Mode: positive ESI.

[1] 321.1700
321.169 999 precursor
303.159 386 C18H23O4+
107.086 177 C8H11+
109.101 173 C8H13+
285.149 173 C18H21O3+
261.149 172 C16H21O3+
275.164 166 C17H23O3+
243.138 163 C16H19O2+
109.065 153 C7H9O+
135.080 142
Call: Composition C18H25O5+; not identified further. Confidence 0.99. tR 405 s.

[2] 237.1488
237.148 999 precursor
219.138 222 C14H19O2+
81.070 209 C6H9+
159.117 185 C12H15+
219.102 160
177.127 154 C12H17O+
153.055 137 C8H9O3+
163.075 124 C10H11O2+
177.091 96 C11H13O2+
149.096 94 C10H13O+
Call: Ion C14H21O3+, likely [M+H]+ of C14H20O3; structure open. Confidence 0.83. tR 405 s.

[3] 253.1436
207.138 999 C13H19O2+
161.096 803 C11H13O+
165.091 683 C10H13O2+
221.117 639 C13H17O3+
137.060 590 C8H9O2+
235.133 582 C14H19O3+
109.101 560 C8H13+
137.096 501 C9H13O+
253.143 485 precursor
147.117 438 C11H15+
Call: Ion C14H21O4+, likely [M+H]+ of C14H20O4; structure open. Confidence 0.74. tR 406 s.

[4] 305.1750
305.175 999 precursor
207.138 860 C13H19O2+
151.075 618 C9H11O2+
85.029 613 C4H5O2+
273.124 541
165.091 465 C10H13O2+
287.165 446 C18H23O3+
247.133 406 C15H19O3+
189.127 395 C13H17O+
202.123 373
Call: Composition C18H25O4+; not identified further. Confidence 1.00. tR 406 s.

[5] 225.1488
109.101 999 C8H13+
121.101 125
147.117 116 C11H15+
207.138 115 C13H19O2+
107.086 112 C8H11+
149.096 102 C10H13O+
165.127 92 C11H17O+
161.132 89 C12H17+
119.086 70 C9H11+
189.127 61 C13H17O+
Call: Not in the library, but it fragments like 7-methylidene-10-oxo-4-propan-2-ylundec-5-enoic acid (C=C(C=CC(CCC(=O)O)C(C)C)CCC(C)=O) offset by -28.0313 = -C2H4. Likely C13H20O3, observed as [M+H]+. Treat the relationship as a lead only. tR 406 s.

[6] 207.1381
207.138 999 precursor
149.096 881 C10H13O+
147.117 811 C11H15+
107.086 704 C8H11+
189.127 505 C13H17O+
165.127 490 C11H17O+
119.086 370 C9H11+
109.065 326 C7H9O+
95.049 317 C6H7O+
161.096 227 C11H13O+
Call: Composition C13H19O2+; not identified further. Confidence 1.00. tR 407 s.

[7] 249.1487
249.148 999 precursor
231.137 508 C15H19O2+
145.101 374
203.143 344 C14H19O+
189.127 324 C13H17O+
213.127 322 C15H17O+
119.085 295 C9H11+
140.115 291
105.070 286 C8H9+
193.086 270 C11H13O3+
Call: Composition C15H21O3+; not identified further. Confidence 1.00. tR 407 s.

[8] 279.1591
109.101 999 C8H13+
279.158 670 precursor
123.044 595 C7H7O2+
205.086 314 C12H13O3+
261.148 258 C16H21O3+
137.096 244 C9H13O+
95.086 143 C7H11+
219.138 142 C14H19O2+
107.086 124 C8H11+
95.049 116 C6H7O+
Call: Composition C16H23O4+; not identified further. Confidence 0.99. tR 410 s.

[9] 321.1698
321.169 999 precursor
303.159 473 C18H23O4+
285.149 231 C18H21O3+
95.086 223 C7H11+
109.065 197 C7H9O+
257.154 195 C17H21O2+
145.101 189
233.117 188 C14H17O3+
107.086 185 C8H11+
119.085 183 C9H11+
Call: Composition C18H25O5+; not identified further. Confidence 0.99. tR 411 s.

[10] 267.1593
249.149 999 C15H21O3+
99.044 905 C5H7O2+
189.127 789 C13H17O+
267.159 784 precursor
151.075 677 C9H11O2+
109.101 628 C8H13+
231.138 470 C15H19O2+
193.086 452 C11H13O3+
207.138 389 C13H19O2+
107.086 355 C8H11+
Call: Composition C15H23O4+; not identified further. Confidence 1.00. tR 411 s.

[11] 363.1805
363.179 999 precursor
345.170 641 C20H25O5+
299.164 365 C19H23O3+
327.159 332 C20H23O4+
81.070 297 C6H9+
107.085 238 C8H11+
95.085 233 C7H11+
109.101 223 C8H13+
285.148 221 C18H21O3+
93.070 219 C7H9+
Call: Ion C20H27O6+, likely [M+H]+ of C20H26O6; structure open. Confidence 0.75. tR 413 s.

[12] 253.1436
193.122 999 C12H17O2+
151.075 942 C9H11O2+
123.044 468 C7H7O2+
235.133 468 C14H19O3+
253.143 429 precursor
137.060 273 C8H9O2+
189.127 199 C13H17O+
161.132 186 C12H17+
175.112 178 C12H15O+
107.085 173 C8H11+
Call: Ion C14H21O4+, likely [M+H]+ of C14H20O4; structure open. Confidence 0.79. tR 414 s.

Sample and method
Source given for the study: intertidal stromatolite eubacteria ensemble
MS platform: Q Exactive
Run details: setting: stromatolite barrage pool; material: pool water (dissolved organic matter); site: S7; method: C18 reverse phase, positive ESI, Q Exactive
Dataset: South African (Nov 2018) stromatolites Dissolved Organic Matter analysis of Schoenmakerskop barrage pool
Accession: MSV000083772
